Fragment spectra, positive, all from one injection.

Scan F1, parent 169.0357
{55.0296, 0.7} {70.0403, 1.4} {98.0349, 2.7}(C3H4N3O+ loss of C2HNO2) {99.0190, 1.1}(C3H3N2O2+ loss of C2H2N2O) {123.0556, 0.7}
{124.0872, 1.0} {126.0301, 13.6}(C4H4N3O2+ loss of HNCO) {127.0334, 0.5} {141.0411, 22.4}(C4H5N4O2+ loss of CO) {142.0444, 1.1}
{152.0092, 8.1} {169.0358, 100.0}(C5H5N4O3+ precursor)
What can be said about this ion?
Uric acid, C5H4N4O3, [M+H]+, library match (level 2). SMILES O=c1[nH]c(=O)c2[nH]c(=O)[nH]c2[nH]1 Isomers are not excluded. Compound class: Imidazopyrimidines. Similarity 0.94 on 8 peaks. It comes off at 0.3 min.

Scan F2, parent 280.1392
{69.0338, 4.9}(C4H5O+) {72.0811, 24.0}(C4H10N+) {84.0809, 8.2}(C5H10N+) {85.0285, 3.6} {97.0285, 6.7}(C5H5O2+)
{102.0914, 4.6}(C5H12NO+) {118.0864, 23.8}(C5H12NO2+) {127.0393, 6.8}(C6H7O3+) {130.0866, 12.7}(C6H12NO2+) {143.0580, 4.1}
{150.0776, 37.5} {196.0973, 4.4}(C10H14NO3+ loss of CH8O4) {198.1130, 12.9}(C10H16NO3+ loss of CH6O4) {209.9380, 2.9} {216.1232, 53.5}(C10H18NO4+ loss of CH2O2 + H2O)
{217.1267, 6.4} {234.1336, 14.0}(C10H20NO5+ loss of CH2O2) {244.1180, 53.0}(C11H18NO5+ loss of 2 H2O) {245.1216, 7.8} {262.1286, 100.0}(C11H20NO6+ loss of H2O)
{263.1320, 12.7} {280.1395, 3.6}(C11H22NO7+ precursor)
Which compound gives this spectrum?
Likely formula C11H21NO7 ([M+H]+, ion C11H22NO7+). Likely class: Carboxylic acids and derivatives. (p = 0.94). It comes off at 0.3 min.
Candidates for C11H21NO7 [M+H]+, with the chance of each: N-(1-Deoxy-1-fructosyl)valine, CC(C)C(NCC1(O)OC(CO)C(O)C1O)C(=O)O: 0.12; N-(1-deoxy-fructopyranos-1-yl)-valine betaine, CC(C)C(NCC1(O)OCC(O)C(O)C1O)C(=O)O: 0.10; CC(C)C(NCC(=O)C(O)C(O)C(O)CO)C(=O)O: 0.07; something else: 0.71

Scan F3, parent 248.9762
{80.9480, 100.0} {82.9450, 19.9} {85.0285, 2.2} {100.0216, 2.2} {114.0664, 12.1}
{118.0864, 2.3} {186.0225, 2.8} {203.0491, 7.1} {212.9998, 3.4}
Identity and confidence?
No confident match or formula. It comes off at 0.3 min.

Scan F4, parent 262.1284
{60.0812, 21.6}(C3H10N+) {70.0655, 8.4}(C4H8N+) {72.0812, 8.9}(C4H10N+) {82.9450, 12.1} {85.0285, 92.0}(C4H5O2+)
{86.0965, 100.0}(C5H12N+) {114.0553, 10.1}(C5H8NO2+) {114.0665, 72.4} {115.0697, 8.3} {115.0868, 7.8}
{132.1023, 71.9}(C6H14NO2+) {136.0762, 14.9}(C8H10NO+) {144.1021, 11.1}(C7H14NO2+) {159.0765, 9.0} {164.9303, 15.5}
{201.0876, 15.3} {203.0558, 7.4}(C8H11O6+ loss of C3H9N) {216.0327, 12.2} {216.1232, 13.5}(C10H18NO4+ loss of CH2O2) {221.9980, 11.2}
{244.1179, 12.8}(C11H18NO5+ loss of H2O) {262.1287, 89.4}(C11H20NO6+ precursor)
What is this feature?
Fragments are those of a acylcarnitine. Mass fits CAR 4:1;O2, C11H19NO6, as [M+H]+. Only the carbons, unsaturation and extra oxygens of the chain are known. Co-elutes with F2, which gives this ion as a fragment: possibly formed in the source. It comes off at 0.3 min.

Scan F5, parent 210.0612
{68.9974, 3.0} {80.9480, 9.7} {82.9451, 7.6} {85.0285, 9.5}(C4H5O2+) {86.0965, 52.3}
{100.0757, 4.1} {111.0078, 4.4}(C5H3O3+ loss of CH9NO4) {124.9525, 3.9} {125.0713, 6.2} {127.0392, 4.7}
{129.0185, 100.0}(C5H5O4+ loss of CH7NO3) {130.0220, 6.1} {132.1023, 29.3} {139.0030, 25.4} {147.0291, 39.6}(C5H7O5+ loss of CH5NO2)
{150.0553, 3.4} {157.0133, 38.2}(C6H5O5+ loss of 2 H2O + NH3) {158.0164, 3.0} {175.0241, 13.3}(C6H7O6+ loss of H2O + NH3) {188.0240, 3.6}
{193.0354, 3.1} {195.0770, 20.0}
Which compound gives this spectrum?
Composition C6H12NO7+; not identified further. (p = 1.00). It comes off at 0.4 min.

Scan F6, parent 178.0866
{85.0284, 2.2} {91.0543, 4.9}(C7H7+ loss of C3H5NO2) {105.0700, 12.8}(C8H9+ loss of C2H3NO2) {115.0545, 6.9}(C9H7+ loss of CH5NO2) {117.0575, 5.1}
{117.0701, 13.1}(C9H9+ loss of CH3NO2) {128.9510, 2.1} {132.0811, 100.0}(C9H10N+ loss of CH2O2) {133.0844, 9.1} {134.0968, 21.2}(C9H12N+ loss of CO2)
{135.1001, 2.9} {154.9418, 2.9} {160.0757, 6.7}(C10H10NO+ loss of H2O) {172.9526, 5.4} {178.0866, 23.4}(C10H12NO2+ precursor)
Identity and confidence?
Composition C10H12NO2+; not identified further. (p = 1.00). It comes off at 0.4 min.

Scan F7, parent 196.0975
{80.9480, 4.7} {85.0285, 2.1} {105.0701, 6.7}(C8H9+ loss of C2H5NO3) {117.0576, 2.1} {117.0701, 5.2}(C9H9+ loss of CH5NO3)
{132.0812, 100.0}(C9H10N+ loss of CH2O2 + H2O) {133.0845, 9.2} {134.0968, 15.3}(C9H12N+ loss of CH2O3) {150.0916, 6.0}(C9H12NO+ loss of CH2O2) {160.0759, 3.5}
{172.9527, 3.9} {178.0866, 60.0}(C10H12NO2+ loss of H2O) {179.0900, 7.2} {196.0971, 2.3}(C10H14NO3+ precursor)
What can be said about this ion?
Likely formula C10H13NO3 ([M+H]+, ion C10H14NO3+). Likely class: Carboxylic acids and derivatives. (p = 0.99). It comes off at 0.4 min.

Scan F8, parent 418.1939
{72.0811, 100.0}(C4H10N+) {80.9480, 12.8} {84.0446, 6.9}(C4H6NO+) {87.0554, 7.4}(C3H7N2O+) {102.0552, 9.6}(C4H8NO2+)
{115.0504, 12.2}(C4H7N2O2+) {118.0865, 70.3}(C5H12NO2+) {119.0902, 8.0} {129.1025, 44.8}(C6H13N2O+) {133.0611, 7.8}(C4H9N2O3+)
{169.0610, 61.1}(C7H9N2O3+) {175.1080, 46.8}(C7H15N2O3+) {198.0880, 40.0}(C8H12N3O3+) {232.1291, 31.6}(C9H18N3O4+) {238.0824, 25.9}(C10H12N3O4+)
{255.1091, 21.0}(C10H15N4O4+) {283.1031, 21.8} {301.1136, 8.4} {354.1779, 18.5}(C15H24N5O5+ loss of CH2O2 + H2O) {382.1719, 8.2}(C16H24N5O6+ loss of 2 H2O)
{400.1833, 6.5}(C16H26N5O7+ loss of H2O) {418.1933, 8.7}(C16H28N5O8+ precursor)
Best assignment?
Likely formula C16H27N5O8 ([M+H]+, ion C16H28N5O8+). Likely class: Polypeptides. (p = 0.98). It comes off at 0.4 min.
Candidates for C16H27N5O8 [M+H]+, with the chance of each: CC(C)C(NC(=O)CNC(=O)CNC(=O)CNC(=O)C(N)CCC(=O)O)C(=O)O (in silico): 0.21; something else: 0.79

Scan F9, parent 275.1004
{60.0813, 22.2}(C3H10N+) {80.9480, 10.1} {82.9451, 4.4} {84.0445, 4.7}(C4H6NO+) {84.0809, 3.8}
{85.0285, 100.0}(C4H5O2+) {90.9769, 2.3} {103.0390, 10.5}(C4H7O3+) {115.0393, 14.6}(C5H7O3+) {128.0322, 3.3}
{130.0504, 12.9}(C5H8NO3+) {133.0501, 2.4} {142.1645, 2.1} {144.1022, 4.8}(C7H14NO2+) {147.0767, 6.2}(C5H11N2O3+)
{161.0184, 2.6} {174.9691, 2.6} {185.9613, 2.7} {199.0607, 6.2} {217.0709, 7.7}
{253.8804, 2.6} {275.0994, 3.3}(C12H16N2NaO4+ precursor)
What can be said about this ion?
Likely formula C12H16N2O4 ([M+Na]+, ion C12H16N2NaO4+). (p = 0.94). It comes off at 0.5 min.
Candidates for C12H16N2O4 [M+Na]+, with the chance of each: H-Phe-Ser-OH, NC(Cc1ccccc1)C(=O)NC(CO)C(=O)O: 0.05; Ser-phe, NC(CO)C(=O)NC(Cc1ccccc1)C(=O)O: 0.05; something else: 0.90

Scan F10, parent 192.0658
{88.0394, 2.4} {94.0652, 36.3}(C6H8N+ loss of C4H2O3) {99.0078, 18.1}(C4H3O3+ loss of C6H7N) {100.0216, 2.2} {104.0496, 12.5}(C7H6N+ loss of C3H4O3)
{118.0653, 2.7} {123.9645, 3.7} {129.0186, 8.3} {132.0448, 15.0}(C8H6NO+ loss of C2H4O2) {136.0763, 3.4}
{139.0030, 3.2} {146.0273, 7.2} {146.0604, 100.0}(C9H8NO+ loss of CH2O2) {147.0636, 11.4} {150.0552, 26.9}(C8H8NO2+ loss of C2H2O)
{157.0133, 2.9} {164.0705, 4.0}(C9H10NO2+ loss of CO) {168.9403, 2.5} {174.0553, 39.7}(C10H8NO2+ loss of H2O) {175.0586, 4.0}
{192.0660, 10.3}(C10H10NO3+ precursor)
Identity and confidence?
Composition C10H10NO3+; not identified further. (p = 1.00). It comes off at 0.5 min.

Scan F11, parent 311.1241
{80.9480, 7.5} {84.0445, 37.3}(C4H6NO+) {91.0542, 4.5} {119.0494, 11.3}(C8H7O+) {120.0808, 3.4}
{123.0443, 16.3}(C7H7O2+) {130.0502, 9.6}(C5H8NO3+) {136.0762, 76.6}(C8H10NO+ tyrosine immonium) {137.0798, 6.4} {147.0443, 14.6}(C9H7O2+)
{165.0549, 100.0}(C9H9O3+) {166.0582, 8.9} {180.0882, 28.4} {182.0816, 68.3}(C9H12NO3+) {183.0851, 6.5}
{202.0870, 10.7}(C12H12NO2+) {236.0300, 3.9} {248.0920, 10.0}(C13H14NO4+ loss of CH5NO2) {264.1225, 4.4} {292.1180, 5.6}
{294.0975, 9.3}(C14H16NO6+ loss of NH3) {311.1247, 5.6}(C14H19N2O6+ precursor)
Identity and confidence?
Neutral formula C14H18N2O6 ([M+H]+); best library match Glutamyltyrosine, SMILES NC(CCC(O)=NC(Cc1ccc(O)cc1)C(=O)O)C(=O)O. Compound class: Carboxylic acids and derivatives. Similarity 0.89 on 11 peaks. It comes off at 0.5 min.

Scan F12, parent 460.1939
{61.0347, 5.8} {68.9014, 5.9} {127.9563, 6.1} {169.0484, 7.7} {180.0881, 34.8}(C7H10N5O+)
{194.1046, 21.3}(C8H12N5O+) {313.1409, 100.0} {314.1439, 17.9} {331.1524, 25.1}(C15H19N6O3+) {373.2713, 7.8}
{389.4430, 10.8}
Annotation?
5-methyltetrahydrofolic acid, CN1c2c(nc(N)[nH]c2=O)NCC1CNc1ccc(C(=O)NC(CCC(=O)O)C(=O)O)cc1; C20H25N7O6, [M+H]+. No standard was run. Likely class: Pteridines and derivatives. (p = 0.91). It comes off at 0.7 min.
Candidates for C20H25N7O6 [M+H]+, with the chance of each: 5-methyltetrahydrofolic acid, CN1c2c(nc(N)[nH]c2=O)NCC1CNc1ccc(C(=O)NC(CCC(=O)O)C(=O)O)cc1: 0.91; something else: 0.09

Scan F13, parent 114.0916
{55.9349, 3.3} {58.0292, 1.1}(C2H4NO+ loss of C4H8) {58.0656, 0.6}(C3H8N+ loss of C3H4O) {68.0498, 0.8}(C4H6N+ loss of C2H6O) {69.0702, 1.3}(C5H9+ loss of CH3NO)
{70.0654, 13.4}(C4H8N+ loss of C2H4O) {72.0811, 1.9}(C4H10N+ loss of C2H2O) {72.9374, 8.5} {86.0713, 0.8} {86.0965, 0.7}(C5H12N+ loss of CO)
{90.9477, 3.0} {91.0574, 0.6} {96.0808, 0.7}(C6H10N+ loss of H2O) {114.0916, 100.0}(C6H12NO+ precursor)
Which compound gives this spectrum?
Composition C6H12NO+; not identified further. (p = 1.00). It comes off at 0.8 min.
Candidates for C6H13NO2 [M+H-H2O]+, with the chance of each: Aminocaproic acid, NCCCCCC(=O)O: 0.13; 5-amino-3-methylpentanoic acid, CC(CCN)CC(=O)O: 0.04; something else: 0.83

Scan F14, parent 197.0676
{69.0338, 3.0}(C4H5O+) {80.9481, 2.6} {85.0285, 11.2}(C4H5O2+) {86.9732, 2.2} {97.0287, 1.9}(C5H5O2+)
{106.9920, 3.0} {121.0287, 21.1} {122.0320, 3.8} {125.0028, 4.0} {126.9557, 12.5}
{127.0393, 4.3} {133.9501, 4.3} {140.0458, 44.0}(C5H6N3O2+ loss of C2H3NO) {144.9661, 2.0} {145.0497, 3.9}
{149.9618, 3.0} {151.0505, 4.9} {156.9659, 6.8} {158.0030, 5.2} {158.0562, 6.0}(C5H8N3O3+ loss of C2HN)
{174.9853, 4.7} {197.0675, 100.0}(C7H9N4O3+ precursor)
What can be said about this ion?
Likely formula C7H8N4O3 ([M+H]+, ion C7H9N4O3+). (p = 0.92). It comes off at 0.9 min.
Candidates for C7H8N4O3 [M+H]+, with the chance of each: 1,7-dimethyluric acid, Cn1c(=O)[nH]c2[nH]c(=O)n(C)c2c1=O: 0.37; 1,3-dimethyluric acid, Cn1c(=O)c2[nH]c(=O)[nH]c2n(C)c1=O: 0.05; 1,9-dimethyluric acid, Cn1c(=O)[nH]c2c([nH]c(=O)n2C)c1=O: 0.04; something else: 0.54

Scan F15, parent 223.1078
{120.0810, 100.0}(C8H10N+ phenylalanine immonium) {121.0844, 8.3} {131.0495, 2.0}(C9H7O+ loss of C2H8N2O2) {155.9749, 7.1} {156.9825, 4.0}
{166.0864, 65.3}(C9H12NO2+ loss of C2H3NO) {167.0896, 6.7} {177.1025, 19.5}(C10H13N2O+ loss of CH2O2) {177.9567, 3.5} {178.1056, 2.2}
{200.9729, 5.8} {223.1076, 2.2}(C11H15N2O3+ precursor)
What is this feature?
[M+H]+ of Glycyl-L-phenylalanine (C11H14N2O3); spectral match. NCC(=O)NC(Cc1ccccc1)C(=O)O. Compound class: Organic acids and derivatives / Carboxylic acids and derivatives. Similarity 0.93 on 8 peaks. It comes off at 0.9 min.

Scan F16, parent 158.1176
{55.9349, 22.8} {70.9581, 2.6} {72.0810, 2.5} {72.9374, 5.2} {82.0653, 2.4}
{88.9685, 5.9} {90.9477, 5.7} {97.0077, 3.0} {106.9921, 7.3} {107.9505, 7.0}
{112.1122, 14.0}(C7H14N+ loss of CH2O2) {113.9639, 7.6} {125.0028, 6.2} {125.9613, 3.5} {128.9510, 36.1}
{132.0812, 2.3} {135.9457, 16.4} {140.1073, 100.0}(C8H14NO+ loss of H2O) {141.1106, 8.7} {146.9616, 8.1}
{153.9560, 4.0} {158.1176, 35.6}(C8H16NO2+ precursor)
What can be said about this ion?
Composition C8H16NO2+; not identified further. (p = 1.00). It comes off at 1.0 min.

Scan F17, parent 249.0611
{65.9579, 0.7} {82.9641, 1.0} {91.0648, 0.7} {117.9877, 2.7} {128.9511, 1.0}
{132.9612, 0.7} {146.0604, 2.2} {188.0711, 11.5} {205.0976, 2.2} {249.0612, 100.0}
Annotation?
No annotation. It comes off at 1.0 min.

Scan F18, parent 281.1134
{83.0858, 4.2} {88.0394, 44.7}(C3H6NO2+) {91.0543, 7.8}(C7H7+ benzyl/tropylium) {120.0810, 100.0}(C8H10N+ phenylalanine immonium) {121.0843, 7.9}
{130.0655, 6.1}(C9H8N+) {131.0495, 5.3}(C9H7O+) {166.0865, 80.5}(C9H12NO2+) {167.0900, 9.7} {172.0759, 3.8}(C11H10NO+)
{175.0869, 29.5}(C10H11N2O+) {190.0867, 3.9}(C11H12NO2+ loss of C2H5NO3) {200.0711, 35.1}(C12H10NO2+ loss of CH7NO3) {201.0740, 4.7} {217.0974, 7.4}(C12H13N2O2+ loss of CH2O2 + H2O)
{221.0921, 16.3}(C11H13N2O3+ loss of C2H4O2) {228.0658, 4.0}(C13H10NO3+ loss of 2 H2O + NH3) {235.1078, 26.8}(C12H15N2O3+ loss of CH2O2) {245.0923, 4.3}(C13H13N2O3+ loss of 2 H2O) {246.0766, 17.4}(C13H12NO4+ loss of H2O + NH3)
{263.1028, 8.0}(C13H15N2O4+ loss of H2O) {281.1135, 11.4}(C13H17N2O5+ precursor)
Which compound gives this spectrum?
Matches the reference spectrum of Asp-Phe. Formula C13H16N2O5, ion [M+H]+, structure NC(CC(=O)O)C(O)=NC(Cc1ccccc1)C(=O)O. A positional isomer or stereoisomer could give the same spectrum. Class: Organic acids and derivatives / Carboxylic acids and derivatives. It comes off at 1.1 min.

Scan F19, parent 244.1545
{59.9995, 2.9} {83.0493, 8.9}(C5H7O+) {85.0285, 100.0}(C4H5O2+) {86.0318, 3.7} {101.0600, 4.2}(C5H9O2+)
{115.9474, 3.0} {122.9005, 3.2} {130.9665, 3.8} {185.0813, 27.0}(C9H13O4+ loss of C3H9N) {211.8732, 3.8}
{221.9313, 12.6} {244.1548, 23.9}(C12H22NO4+ precursor)
Annotation?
Composition C12H22NO4+; not identified further. (p = 1.00). It comes off at 1.2 min.

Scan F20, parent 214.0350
{57.0704, 2.1} {70.0656, 3.3} {88.0758, 10.5} {139.0030, 100.0} {140.0070, 5.3}
{149.9616, 2.3} {152.0346, 2.1} {168.0293, 54.9}(C7H6NO4+ loss of CH2O2) {169.0327, 5.6} {172.9778, 3.4}
{196.0246, 3.1}
What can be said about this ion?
Likely formula C8H7NO6 ([M+H]+, ion C8H8NO6+). Likely class: Carboxylic acids and derivatives. (p = 0.97). It comes off at 1.3 min.
Candidates for C8H7NO6 [M+H]+, with the chance of each: 5-((carboxymethyl)-carbamoyl)furan-2-carboxylic acid, O=C(O)CNC(=O)c1ccc(C(=O)O)o1: 0.51; something else: 0.49

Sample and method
Species: Homo sapiens
Acquired on: Q Exactive
Study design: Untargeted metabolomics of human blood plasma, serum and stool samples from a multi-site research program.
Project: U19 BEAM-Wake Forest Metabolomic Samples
